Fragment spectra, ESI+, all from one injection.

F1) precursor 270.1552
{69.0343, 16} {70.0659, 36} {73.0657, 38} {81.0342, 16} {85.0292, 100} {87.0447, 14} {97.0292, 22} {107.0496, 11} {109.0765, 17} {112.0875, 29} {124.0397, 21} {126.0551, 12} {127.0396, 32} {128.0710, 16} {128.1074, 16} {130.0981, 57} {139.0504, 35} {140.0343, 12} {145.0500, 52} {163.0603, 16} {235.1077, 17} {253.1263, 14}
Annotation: Ion formula C10H24NO7+; adduct and structure open. Estimated probability 0.98. It comes off at 0.7 min.
Fragment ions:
  145.0500: C6H9O4+ loss of C4H15NO3
  127.0396: C6H7O3+ loss of C4H17NO4
  107.0496: C7H7O+ loss of C3H17NO6
  97.0292: C5H5O2+ loss of C5H19NO5
  87.0447: C4H7O2+ loss of C6H17NO5
  85.0292: C4H5O2+ loss of C6H19NO5
  81.0342: C5H5O+ loss of C5H19NO6
  73.0657: C4H9O+ loss of C6H15NO6
  69.0343: C4H5O+

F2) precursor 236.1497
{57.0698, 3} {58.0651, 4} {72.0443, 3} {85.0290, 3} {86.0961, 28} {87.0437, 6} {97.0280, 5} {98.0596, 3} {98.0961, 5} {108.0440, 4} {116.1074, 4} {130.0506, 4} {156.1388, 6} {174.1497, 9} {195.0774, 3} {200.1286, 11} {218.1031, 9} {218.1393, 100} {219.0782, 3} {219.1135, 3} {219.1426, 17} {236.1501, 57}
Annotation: C10H22NO5+; most likely C10H21NO5 as [M+H]+. No structure assigned. Estimated probability 0.97. It comes off at 0.7 min.
Fragment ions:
  236.1501: C10H22NO5+ precursor
  218.1393: C10H20NO4+ loss of H2O
  200.1286: C10H18NO3+ loss of 2 H2O
  174.1497: C9H20NO2+ loss of CH2O3
  156.1388: C9H18NO+ loss of CH4O4
  108.0440: C6H6NO+ loss of C4H16O4
  98.0961: C6H12N+ loss of C4H10O5
  97.0280: C5H5O2+ loss of C5H17NO3
  87.0437: C4H7O2+ loss of C6H15NO3
  86.0961: C5H12N+ loss of C5H10O5

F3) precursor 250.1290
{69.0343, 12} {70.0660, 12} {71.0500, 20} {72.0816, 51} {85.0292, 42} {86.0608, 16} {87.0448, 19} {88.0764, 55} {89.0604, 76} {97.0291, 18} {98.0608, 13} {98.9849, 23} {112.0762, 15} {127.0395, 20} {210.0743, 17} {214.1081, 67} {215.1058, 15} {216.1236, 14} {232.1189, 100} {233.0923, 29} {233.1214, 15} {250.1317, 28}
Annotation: C10H20NO6+; most likely C10H19NO6 as [M+H]+. No structure assigned. Estimated probability 0.92. It comes off at 0.7 min.
Candidates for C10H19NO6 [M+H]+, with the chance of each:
  CCCC(=O)NC1C(O)OC(CO)C(O)C1O: 0.07
  N-[3,4,5-trihydroxy-6-(hydroxymethyl)oxan-2-yl]butanamide, CCCC(=O)NC1OC(CO)C(O)C(O)C1O: 0.05
  other: 0.88
Fragment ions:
  250.1317: C10H20NO6+ precursor
  232.1189: C10H18NO5+ loss of H2O
  214.1081: C10H16NO4+ loss of 2 H2O
  127.0395: C6H7O3+ loss of C4H13NO3
  112.0762: C6H10NO+ loss of C4H10O5
  98.0608: C5H8NO+ loss of C5H12O5
  97.0291: C5H5O2+ loss of C5H15NO4
  89.0604: C4H9O2+ loss of C6H11NO4
  88.0764: C4H10NO+ loss of C6H10O5
  87.0448: C4H7O2+ loss of C6H13NO4
  86.0608: C4H8NO+ loss of C6H12O5
  85.0292: C4H5O2+ loss of C6H15NO4
  72.0816: C4H10N+ loss of C6H10O6
  71.0500: C4H7O+ loss of C6H13NO5
  70.0660: C4H8N+ loss of C6H12O6
  69.0343: C4H5O+ loss of C6H15NO5

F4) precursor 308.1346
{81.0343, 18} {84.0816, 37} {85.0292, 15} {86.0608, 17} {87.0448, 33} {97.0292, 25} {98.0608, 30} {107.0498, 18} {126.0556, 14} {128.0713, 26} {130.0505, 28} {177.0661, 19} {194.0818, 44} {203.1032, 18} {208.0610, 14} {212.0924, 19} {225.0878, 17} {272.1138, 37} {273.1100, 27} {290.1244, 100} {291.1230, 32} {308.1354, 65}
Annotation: C12H22NO8+; most likely C12H21NO8 as [M+H]+. No structure assigned. Estimated probability 0.92. It comes off at 0.8 min.
Fragment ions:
  308.1354: C12H22NO8+ precursor
  290.1244: C12H20NO7+ loss of H2O
  272.1138: C12H18NO6+ loss of 2 H2O
  212.0924: C10H14NO4+ loss of C2H8O4
  208.0610: C10H10NO4+ loss of C2H12O4
  194.0818: C10H12NO3+ loss of C2H10O5
  130.0505: C5H8NO3+ loss of C7H14O5
  128.0713: C6H10NO2+ loss of C6H12O6
  126.0556: C6H8NO2+ loss of C6H14O6
  107.0498: C7H7O+
  98.0608: C5H8NO+
  97.0292: C5H5O2+
  87.0448: C4H7O2+
  86.0608: C4H8NO+
  85.0292: C4H5O2+
  84.0816: C5H10N+
  81.0343: C5H5O+

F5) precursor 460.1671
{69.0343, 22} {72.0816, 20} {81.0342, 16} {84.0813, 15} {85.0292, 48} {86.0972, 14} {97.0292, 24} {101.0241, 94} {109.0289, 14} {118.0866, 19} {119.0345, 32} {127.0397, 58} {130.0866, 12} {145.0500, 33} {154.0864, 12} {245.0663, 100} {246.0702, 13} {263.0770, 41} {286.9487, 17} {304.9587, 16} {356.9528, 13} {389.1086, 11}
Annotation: C16H30NO14+; most likely C16H26O14 as [M+NH4]+. No structure assigned. Estimated probability 0.99. It comes off at 0.8 min.
Candidates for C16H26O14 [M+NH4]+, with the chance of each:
  O=C(O)CCC(=O)OCC1OC(OC2C(CO)OC(O)C(O)C2O)C(O)C(O)C1O: 0.10
  O=C(O)CCC(=O)OCC1OC(OC2(CO)OC(CO)C(O)C2O)C(O)C(O)C1O: 0.05
  other: 0.85
Fragment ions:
  263.0770: C10H15O8+ loss of C6H15NO6
  245.0663: C10H13O7+
  154.0864: C8H12NO2+
  145.0500: C6H9O4+
  127.0397: C6H7O3+
  119.0345: C4H7O4+
  109.0289: C6H5O2+
  101.0241: C4H5O3+
  97.0292: C5H5O2+
  85.0292: C4H5O2+
  81.0342: C5H5O+
  69.0343: C4H5O+

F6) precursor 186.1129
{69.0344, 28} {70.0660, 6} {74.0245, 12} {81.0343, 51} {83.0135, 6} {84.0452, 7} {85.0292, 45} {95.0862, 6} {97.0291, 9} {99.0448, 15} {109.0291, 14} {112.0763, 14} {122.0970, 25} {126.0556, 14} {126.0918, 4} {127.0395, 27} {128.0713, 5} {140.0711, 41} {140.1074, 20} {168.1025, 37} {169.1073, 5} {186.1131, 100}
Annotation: Tentative composition C9H16NO3+. Estimated probability 0.73. It comes off at 0.8 min.
Fragment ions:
  186.1131: C9H16NO3+ precursor
  168.1025: C9H14NO2+ loss of H2O
  140.1074: C8H14NO+ loss of CH2O2
  140.0711: C7H10NO2+ loss of C2H6O
  128.0713: C6H10NO2+ loss of C3H6O
  127.0395: C6H7O3+ loss of C3H9N
  126.0918: C7H12NO+ loss of C2H4O2
  126.0556: C6H8NO2+ loss of C3H8O
  122.0970: C8H12N+ loss of CH2O2 + H2O
  112.0763: C6H10NO+ loss of C3H6O2
  109.0291: C6H5O2+ loss of C3H11NO
  99.0448: C5H7O2+ loss of C4H9NO
  97.0291: C5H5O2+ loss of C4H11NO
  95.0862: C7H11+ loss of C2H5NO3
  85.0292: C4H5O2+ loss of C5H11NO
  84.0452: C4H6NO+ loss of C5H10O2
  83.0135: C4H3O2+ loss of C5H13NO
  81.0343: C5H5O+ loss of C4H11NO2
  74.0245: C2H4NO2+ loss of C7H12O
  70.0660: C4H8N+ loss of C5H8O3
  69.0344: C4H5O+ loss of C5H11NO2

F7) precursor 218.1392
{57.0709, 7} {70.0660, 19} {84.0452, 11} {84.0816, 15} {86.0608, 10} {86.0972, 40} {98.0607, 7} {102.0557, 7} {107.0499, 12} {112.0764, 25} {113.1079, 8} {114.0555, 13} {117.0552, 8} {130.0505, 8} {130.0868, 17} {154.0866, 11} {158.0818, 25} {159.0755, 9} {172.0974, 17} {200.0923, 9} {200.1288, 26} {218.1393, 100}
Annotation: Ion formula C10H20NO4+; adduct and structure open. Estimated probability 0.99. It comes off at 0.8 min.
Fragment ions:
  218.1393: C10H20NO4+ precursor
  200.1288: C10H18NO3+ loss of H2O
  172.0974: C8H14NO3+ loss of C2H6O
  158.0818: C7H12NO3+ loss of C3H8O
  154.0866: C8H12NO2+ loss of C2H8O2
  130.0868: C6H12NO2+ loss of C4H8O2
  130.0505: C5H8NO3+ loss of C5H12O
  117.0552: C5H9O3+ loss of C5H11NO
  114.0555: C5H8NO2+ loss of C5H12O2
  112.0764: C6H10NO+ loss of C4H10O3
  107.0499: C7H7O+ loss of C3H13NO3
  102.0557: C4H8NO2+ loss of C6H12O2
  98.0607: C5H8NO+ loss of C5H12O3
  86.0972: C5H12N+ loss of C5H8O4
  86.0608: C4H8NO+ loss of C6H12O3
  84.0816: C5H10N+ loss of C5H10O4
  84.0452: C4H6NO+ loss of C6H14O3
  70.0660: C4H8N+ loss of C6H12O4
  57.0709: C4H9+ loss of C6H11NO4

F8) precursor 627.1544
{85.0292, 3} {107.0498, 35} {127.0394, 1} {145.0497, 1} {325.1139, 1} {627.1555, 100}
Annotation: C22H36KO18+; most likely C22H36O18 as [M+K]+. No structure assigned. Class: Organooxygen compounds. Another ion of the same compound would help confirm this. Estimated probability 0.92. It comes off at 0.8 min.
Fragment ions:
  627.1555: C22H36KO18+ precursor
  107.0498: C7H7O+
  85.0292: C4H5O2+

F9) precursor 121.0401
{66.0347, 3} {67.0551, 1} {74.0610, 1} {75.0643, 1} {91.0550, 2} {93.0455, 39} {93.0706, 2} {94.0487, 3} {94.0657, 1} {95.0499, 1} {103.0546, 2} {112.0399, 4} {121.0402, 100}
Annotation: Ion formula C6H5N2O+; adduct and structure open. Estimated probability 0.99. It comes off at 0.9 min.
Candidates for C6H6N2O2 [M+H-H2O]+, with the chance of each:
  Urocanic acid, O=C(O)C=Cc1cnc[nH]1: 0.30
  other: 0.70
Fragment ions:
  121.0402: C6H5N2O+ precursor
  93.0455: C5H5N2+ loss of CO
  66.0347: C4H4N+ loss of C2HNO

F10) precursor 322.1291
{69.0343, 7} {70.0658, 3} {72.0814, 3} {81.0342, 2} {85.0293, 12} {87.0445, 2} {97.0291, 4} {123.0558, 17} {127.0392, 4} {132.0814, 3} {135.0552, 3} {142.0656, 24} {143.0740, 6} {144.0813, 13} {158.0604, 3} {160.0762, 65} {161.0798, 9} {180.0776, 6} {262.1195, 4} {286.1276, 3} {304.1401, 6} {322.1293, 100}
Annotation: C16H20NO6+; most likely C16H19NO6 as [M+H]+. No structure assigned. Estimated probability 0.95. It comes off at 0.9 min.
Fragment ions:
  322.1293: C16H20NO6+ precursor
  160.0762: C10H10NO+ loss of C6H10O5
  158.0604: C10H8NO+ loss of C6H12O5
  144.0813: C10H10N+ loss of C6H10O6
  142.0656: C10H8N+ loss of C6H12O6
  132.0814: C9H10N+ loss of C7H10O6
  127.0392: C6H7O3+ loss of C10H13NO3
  97.0291: C5H5O2+
  85.0293: C4H5O2+
  72.0814: C4H10N+
  70.0658: C4H8N+
  69.0343: C4H5O+

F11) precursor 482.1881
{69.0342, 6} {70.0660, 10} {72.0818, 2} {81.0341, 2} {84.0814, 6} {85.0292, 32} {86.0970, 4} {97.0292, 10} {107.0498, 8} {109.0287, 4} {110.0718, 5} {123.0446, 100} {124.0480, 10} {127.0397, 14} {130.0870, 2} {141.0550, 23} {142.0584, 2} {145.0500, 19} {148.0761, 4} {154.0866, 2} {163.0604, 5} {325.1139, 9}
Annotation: Ion formula C19H32NO13+; adduct and structure open. Estimated probability 0.98. It comes off at 1.0 min.
Fragment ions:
  325.1139: C12H21O10+ loss of C7H11NO3
  163.0604: C6H11O5+
  145.0500: C6H9O4+
  141.0550: C7H9O3+
  127.0397: C6H7O3+
  123.0446: C7H7O2+
  109.0287: C6H5O2+
  107.0498: C7H7O+
  97.0292: C5H5O2+
  85.0292: C4H5O2+
  69.0342: C4H5O+

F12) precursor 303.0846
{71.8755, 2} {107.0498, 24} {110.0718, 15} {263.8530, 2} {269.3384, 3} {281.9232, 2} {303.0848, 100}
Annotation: C11H20KO7+; most likely C11H20O7 as [M+K]+. No structure assigned. Another ion of the same compound would help confirm this. Estimated probability 0.92. It comes off at 1.0 min.
Fragment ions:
  303.0848: C11H20KO7+ precursor
  107.0498: C7H7O+ loss of C4H13KO6

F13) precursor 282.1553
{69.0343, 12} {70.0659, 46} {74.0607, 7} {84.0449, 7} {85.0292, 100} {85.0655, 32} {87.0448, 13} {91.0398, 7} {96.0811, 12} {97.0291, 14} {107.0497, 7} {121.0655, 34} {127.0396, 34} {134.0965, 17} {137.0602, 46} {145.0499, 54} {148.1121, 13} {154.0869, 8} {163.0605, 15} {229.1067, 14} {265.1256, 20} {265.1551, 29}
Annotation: Ion formula C11H24NO7+; adduct and structure open. Estimated probability 1.00. It comes off at 1.0 min.
Fragment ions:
  163.0605: C6H11O5+ loss of C5H13NO2
  154.0869: C8H12NO2+ loss of C3H12O5
  145.0499: C6H9O4+ loss of C5H15NO3
  137.0602: C8H9O2+ loss of C3H15NO5
  127.0396: C6H7O3+ loss of C5H17NO4
  121.0655: C8H9O+ loss of C3H15NO6
  107.0497: C7H7O+ loss of C4H17NO6
  97.0291: C5H5O2+ loss of C6H19NO5
  91.0398: C3H7O3+ loss of C8H17NO4
  87.0448: C4H7O2+ loss of C7H17NO5
  85.0655: C5H9O+ loss of C6H15NO6
  85.0292: C4H5O2+ loss of C7H19NO5
  69.0343: C4H5O+

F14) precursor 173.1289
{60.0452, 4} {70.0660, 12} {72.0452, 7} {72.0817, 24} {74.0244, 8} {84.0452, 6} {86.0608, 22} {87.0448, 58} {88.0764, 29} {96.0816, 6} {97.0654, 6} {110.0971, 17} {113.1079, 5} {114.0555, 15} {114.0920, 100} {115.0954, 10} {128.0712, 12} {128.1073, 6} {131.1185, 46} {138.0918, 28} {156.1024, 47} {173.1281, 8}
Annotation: Ion formula C8H17N2O2+; adduct and structure open. Estimated probability 1.00. It comes off at 1.0 min.
Fragment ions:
  173.1281: C8H17N2O2+ precursor
  156.1024: C8H14NO2+ loss of NH3
  138.0918: C8H12NO+ loss of H2O + NH3
  131.1185: C6H15N2O+ loss of C2H2O
  128.1073: C7H14NO+ loss of CH3NO
  128.0712: C6H10NO2+ loss of C2H7N
  114.0920: C6H12NO+ loss of C2H5NO
  114.0555: C5H8NO2+ loss of C3H9N
  113.1079: C6H13N2+ loss of C2H4O2
  110.0971: C7H12N+ loss of CH5NO2
  97.0654: C6H9O+ loss of C2H8N2O
  96.0816: C6H10N+ loss of C2H7NO2
  88.0764: C4H10NO+ loss of C4H7NO
  87.0448: C4H7O2+ loss of C4H10N2
  86.0608: C4H8NO+ loss of C4H9NO
  84.0452: C4H6NO+ loss of C4H11NO
  74.0244: C2H4NO2+ loss of C6H13N
  72.0817: C4H10N+ loss of C4H7NO2
  72.0452: C3H6NO+ loss of C5H11NO
  70.0660: C4H8N+ loss of C4H9NO2
  60.0452: C2H6NO+ loss of C6H11NO

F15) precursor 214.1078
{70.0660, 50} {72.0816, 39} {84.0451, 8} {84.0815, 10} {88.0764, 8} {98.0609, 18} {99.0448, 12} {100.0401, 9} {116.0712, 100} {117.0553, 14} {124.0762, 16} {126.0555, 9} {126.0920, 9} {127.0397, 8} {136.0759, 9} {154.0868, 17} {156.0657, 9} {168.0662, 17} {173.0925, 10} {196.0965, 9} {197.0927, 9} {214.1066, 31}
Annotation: Ion formula C10H16NO4+; adduct and structure open. Class: Carboxylic acids and derivatives. Estimated probability 1.00. It comes off at 1.0 min.
Fragment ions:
  214.1066: C10H16NO4+ precursor
  168.0662: C8H10NO3+ loss of C2H6O
  156.0657: C7H10NO3+ loss of C3H6O
  154.0868: C8H12NO2+ loss of C2H4O2
  136.0759: C8H10NO+ loss of C2H6O3
  127.0397: C6H7O3+ loss of C4H9NO
  126.0920: C7H12NO+ loss of C3H4O3
  126.0555: C6H8NO2+ loss of C4H8O2
  124.0762: C7H10NO+ loss of C3H6O3
  117.0553: C5H9O3+ loss of C5H7NO
  116.0712: C5H10NO2+ loss of C5H6O2
  100.0401: C4H6NO2+ loss of C6H10O2
  99.0448: C5H7O2+ loss of C5H9NO2
  98.0609: C5H8NO+ loss of C5H8O3
  88.0764: C4H10NO+ loss of C6H6O3
  84.0815: C5H10N+ loss of C5H6O4
  84.0451: C4H6NO+ loss of C6H10O3
  72.0816: C4H10N+ loss of C6H6O4
  70.0660: C4H8N+ loss of C6H8O4

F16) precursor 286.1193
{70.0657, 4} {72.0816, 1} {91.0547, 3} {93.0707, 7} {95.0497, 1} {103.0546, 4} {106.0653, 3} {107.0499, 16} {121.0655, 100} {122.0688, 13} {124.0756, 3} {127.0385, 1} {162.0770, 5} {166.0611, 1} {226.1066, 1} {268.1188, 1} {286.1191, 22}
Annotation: Tentative composition C15H16N3O3+. Estimated probability 0.86. It comes off at 1.0 min.
Fragment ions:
  286.1191: C15H16N3O3+ precursor
  121.0655: C8H9O+ loss of C7H7N3O2
  107.0499: C7H7O+ loss of C8H9N3O2
  93.0707: C7H9+ loss of C8H7N3O3

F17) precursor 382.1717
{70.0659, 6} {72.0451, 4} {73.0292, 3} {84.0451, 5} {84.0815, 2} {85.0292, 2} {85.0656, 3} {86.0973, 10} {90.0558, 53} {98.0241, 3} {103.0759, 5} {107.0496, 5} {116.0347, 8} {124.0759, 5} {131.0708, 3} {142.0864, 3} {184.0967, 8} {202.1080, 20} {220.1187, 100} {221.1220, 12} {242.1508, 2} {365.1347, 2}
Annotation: Ion formula C15H28NO10+; adduct and structure open. Class: Fatty Acyls. Estimated probability 1.00. It comes off at 1.0 min.
Fragment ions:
  220.1187: C9H18NO5+ loss of C6H10O5
  202.1080: C9H16NO4+ loss of C6H12O6
  124.0759: C7H10NO+
  116.0347: C4H6NO3+
  107.0496: C7H7O+
  103.0759: C5H11O2+
  90.0558: C3H8NO2+
  86.0973: C5H12N+
  84.0451: C4H6NO+
  72.0451: C3H6NO+
  70.0659: C4H8N+

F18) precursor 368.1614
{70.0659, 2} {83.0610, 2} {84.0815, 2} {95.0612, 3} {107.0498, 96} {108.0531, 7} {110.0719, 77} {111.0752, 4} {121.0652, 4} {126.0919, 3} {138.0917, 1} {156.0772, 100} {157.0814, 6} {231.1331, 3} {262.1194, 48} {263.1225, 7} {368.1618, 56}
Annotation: Ion C20H22N3O4+; neutral C20H21N3O4, RDBE 12; structure open. It comes off at 1.0 min.
Fragment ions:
  368.1618: C20H22N3O4+ precursor
  262.1194: C13H16N3O3+ loss of C7H6O
  156.0772: C6H10N3O2+
  110.0719: C5H8N3+
  107.0498: C7H7O+

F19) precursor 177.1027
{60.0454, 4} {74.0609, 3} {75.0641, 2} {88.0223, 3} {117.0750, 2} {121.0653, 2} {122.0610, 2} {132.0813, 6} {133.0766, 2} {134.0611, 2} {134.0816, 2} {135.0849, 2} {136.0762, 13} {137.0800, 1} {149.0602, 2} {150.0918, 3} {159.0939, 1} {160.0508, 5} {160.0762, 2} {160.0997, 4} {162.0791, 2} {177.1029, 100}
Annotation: Ion formula C10H13N2O+; adduct and structure open. Estimated probability 0.97. It comes off at 1.0 min.
Fragment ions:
  177.1029: C10H13N2O+ precursor
  162.0791: C9H10N2O+•
  160.0997: C10H12N2+•
  160.0762: C10H10NO+ loss of NH3
  150.0918: C9H12NO+ loss of HCN
  136.0762: C8H10NO+ loss of C2H3N
  134.0611: C8H8NO+ loss of C2H5N
  133.0766: C8H9N2+ loss of C2H4O
  132.0813: C9H10N+ loss of CH3NO
  122.0610: C7H8NO+ loss of C3H5N
  121.0653: C8H9O+ loss of C2H4N2
  74.0609: C3H8NO+ loss of C7H5N
  60.0454: C2H6NO+ loss of C8H7N

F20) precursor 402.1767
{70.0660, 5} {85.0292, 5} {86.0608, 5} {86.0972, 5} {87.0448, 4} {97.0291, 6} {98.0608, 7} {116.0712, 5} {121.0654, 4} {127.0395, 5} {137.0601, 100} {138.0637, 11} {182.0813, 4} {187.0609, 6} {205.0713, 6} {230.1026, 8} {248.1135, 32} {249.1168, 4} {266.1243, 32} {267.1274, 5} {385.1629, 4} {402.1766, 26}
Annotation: Ion formula C18H28NO9+; adduct and structure open. Estimated probability 0.96. It comes off at 1.0 min.
Fragment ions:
  402.1766: C18H28NO9+ precursor
  266.1243: C10H20NO7+ loss of C8H8O2
  248.1135: C10H18NO6+ loss of C8H10O3
  230.1026: C10H16NO5+ loss of C8H12O4
  205.0713: C8H13O6+ loss of C10H15NO3
  187.0609: C8H11O5+
  182.0813: C9H12NO3+
  137.0601: C8H9O2+
  127.0395: C6H7O3+
  116.0712: C5H10NO2+
  98.0608: C5H8NO+
  97.0291: C5H5O2+
  86.0972: C5H12N+
  86.0608: C4H8NO+
  85.0292: C4H5O2+
  70.0660: C4H8N+

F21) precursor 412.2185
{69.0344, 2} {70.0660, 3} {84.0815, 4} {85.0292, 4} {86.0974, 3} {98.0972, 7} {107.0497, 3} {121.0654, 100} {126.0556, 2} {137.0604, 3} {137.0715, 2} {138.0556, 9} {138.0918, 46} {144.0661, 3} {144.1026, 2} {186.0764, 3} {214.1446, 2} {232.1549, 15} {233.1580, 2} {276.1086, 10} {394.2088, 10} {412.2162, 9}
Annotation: Level 4: C17H34NO10+. It comes off at 1.1 min.
Fragment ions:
  412.2162: C17H34NO10+ precursor
  394.2088: C17H32NO9+ loss of H2O
  232.1549: C11H22NO4+ loss of C6H12O6
  138.0918: C8H12NO+
  138.0556: C7H8NO2+
  121.0654: C8H9O+
  98.0972: C6H12N+
  85.0292: C4H5O2+

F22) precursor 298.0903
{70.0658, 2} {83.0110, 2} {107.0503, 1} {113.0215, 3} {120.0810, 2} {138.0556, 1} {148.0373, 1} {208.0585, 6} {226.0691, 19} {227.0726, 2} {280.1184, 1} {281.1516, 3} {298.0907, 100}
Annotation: C11H17NNaO7+; most likely C11H17NO7 as [M+Na]+. No structure assigned. Estimated probability 0.97. It comes off at 1.1 min.
Candidates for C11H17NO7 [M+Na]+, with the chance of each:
  CC(O)=NC1C2OCC(O2)C(O)C1OC(C)C(=O)O: 0.48
  CC(=O)NC1C2COC(O2)C(O)C1OC(C)C(=O)O: 0.05
  other: 0.47
Fragment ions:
  298.0907: C11H17NNaO7+ precursor
  226.0691: C8H13NNaO5+ loss of C3H4O2
  208.0585: C8H11NNaO4+ loss of C3H6O3
  120.0810: C8H10N+ loss of C3H7NaO7
  113.0215: C3H6NaO3+ loss of C8H11NO4
  83.0110: C2H4NaO2+
  70.0658: C4H8N+

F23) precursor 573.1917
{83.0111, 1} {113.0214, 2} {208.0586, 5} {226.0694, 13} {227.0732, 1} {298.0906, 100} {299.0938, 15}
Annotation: C22H34N2NaO14+; most likely C11H17NO7 as [2M+Na]+. No structure assigned. Another ion of the same compound would help confirm this. Estimated probability 0.92. It comes off at 1.1 min.
Fragment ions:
  298.0906: C11H17NNaO7+
  226.0694: C8H13NNaO5+
  208.0586: C8H11NNaO4+

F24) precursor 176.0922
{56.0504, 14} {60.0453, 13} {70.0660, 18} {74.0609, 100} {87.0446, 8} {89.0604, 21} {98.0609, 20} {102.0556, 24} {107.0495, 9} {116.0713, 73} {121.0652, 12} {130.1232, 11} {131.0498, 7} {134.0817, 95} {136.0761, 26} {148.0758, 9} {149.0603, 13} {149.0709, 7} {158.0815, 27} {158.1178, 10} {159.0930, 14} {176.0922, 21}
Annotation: C7H14NO4+; most likely C7H13NO4 as [M+H]+. No structure assigned. Estimated probability 0.93. It comes off at 1.1 min.
Fragment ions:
  176.0922: C7H14NO4+ precursor
  158.0815: C7H12NO3+ loss of H2O
  134.0817: C5H12NO3+ loss of C2H2O
  116.0713: C5H10NO2+ loss of C2H4O2
  102.0556: C4H8NO2+ loss of C3H6O2
  98.0609: C5H8NO+ loss of C2H6O3
  89.0604: C4H9O2+ loss of C3H5NO2
  87.0446: C4H7O2+ loss of C3H7NO2
  74.0609: C3H8NO+ loss of C4H6O3
  70.0660: C4H8N+ loss of C3H6O4
  60.0453: C2H6NO+ loss of C5H8O3
  56.0504: C3H6N+ loss of C4H8O4

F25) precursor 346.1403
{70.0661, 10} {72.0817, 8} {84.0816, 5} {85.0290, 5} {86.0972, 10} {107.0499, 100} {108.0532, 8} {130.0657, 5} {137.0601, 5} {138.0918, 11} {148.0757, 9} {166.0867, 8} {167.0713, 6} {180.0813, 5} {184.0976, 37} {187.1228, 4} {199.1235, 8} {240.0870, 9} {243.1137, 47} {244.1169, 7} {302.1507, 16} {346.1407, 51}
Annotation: Formula C17H19N3O5 ([M+H]+), rings plus double bonds: 10. No structure assigned. It comes off at 1.1 min.
Fragment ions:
  346.1407: C17H20N3O5+ precursor
  302.1507: C16H20N3O3+ loss of CO2
  243.1137: C14H15N2O2+ loss of C3H5NO3
  240.0870: C11H14NO5+ loss of C6H6N2
  199.1235: C13H15N2+ loss of C4H5NO5
  184.0976: C9H14NO3+ loss of C8H6N2O2
  180.0813: C13H10N+ loss of C4H10N2O5
  167.0713: C9H11O3+ loss of C8H9N3O2
  166.0867: C9H12NO2+ loss of C8H8N2O3
  148.0757: C9H10NO+ loss of C8H10N2O4
  138.0918: C8H12NO+
  137.0601: C8H9O2+
  130.0657: C9H8N+
  107.0499: C7H7O+
  86.0972: C5H12N+
  85.0290: C4H5O2+
  84.0816: C5H10N+
  72.0817: C4H10N+
  70.0661: C4H8N+

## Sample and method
Species: Cyrtopodium glutiniferum
MS platform: Q Exactive Plus
Preparation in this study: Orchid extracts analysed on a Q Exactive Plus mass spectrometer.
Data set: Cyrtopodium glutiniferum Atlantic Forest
